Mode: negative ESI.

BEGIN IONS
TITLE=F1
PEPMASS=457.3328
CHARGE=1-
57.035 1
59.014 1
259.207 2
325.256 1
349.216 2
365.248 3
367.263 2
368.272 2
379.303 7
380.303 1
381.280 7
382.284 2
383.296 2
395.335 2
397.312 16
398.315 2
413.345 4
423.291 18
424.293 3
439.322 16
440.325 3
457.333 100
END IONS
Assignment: Ion formula C29H45O4-; adduct and structure open. CE 27.5.
Assigned peaks: 457.333 C29H45O4- (precursor) | 439.322 C29H43O3- (loss of H2O) | 423.291 C28H39O3- (loss of CH6O) | 413.345 C28H45O2- (loss of CO2) | 397.312 C27H41O2- (loss of C2H4O2) | 383.296 C26H39O2- (loss of C3H6O2) | 381.280 C26H37O2- (loss of C3H8O2) | 259.207 C18H27O- | 59.014 C2H3O2- | 57.035 C3H5O-

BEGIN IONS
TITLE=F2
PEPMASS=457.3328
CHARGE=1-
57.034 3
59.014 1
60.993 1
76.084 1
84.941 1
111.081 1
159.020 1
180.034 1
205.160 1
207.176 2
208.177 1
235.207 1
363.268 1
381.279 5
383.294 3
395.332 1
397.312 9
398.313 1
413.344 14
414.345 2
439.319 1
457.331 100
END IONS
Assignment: Ion formula C29H45O4-; adduct and structure open. CE 27.5.
Assigned peaks: 457.331 C29H45O4- (precursor) | 413.344 C28H45O2- (loss of CO2) | 397.312 C27H41O2- (loss of C2H4O2) | 395.332 C28H43O- (loss of CH2O3) | 235.207 C16H27O- | 207.176 C14H23O- | 205.160 C14H21O- | 111.081 C7H11O- | 60.993 CHO3- | 59.014 C2H3O2- | 57.034 C3H5O-

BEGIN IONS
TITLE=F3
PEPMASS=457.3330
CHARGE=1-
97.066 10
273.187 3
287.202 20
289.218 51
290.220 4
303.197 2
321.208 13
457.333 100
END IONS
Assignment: Ion C29H45O4-, likely [M-H]- of C29H46O4; structure open. CE 27.5.
Assigned peaks: 457.333 C29H45O4- (precursor) | 321.208 C19H29O4- | 303.197 C19H27O3- | 289.218 C19H29O2- | 287.202 C19H27O2- | 273.187 C18H25O2- | 97.066 C6H9O-

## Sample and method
Source given for the study: Platycodon grandiflorus
Mass spectrometer: Q Exactive
Data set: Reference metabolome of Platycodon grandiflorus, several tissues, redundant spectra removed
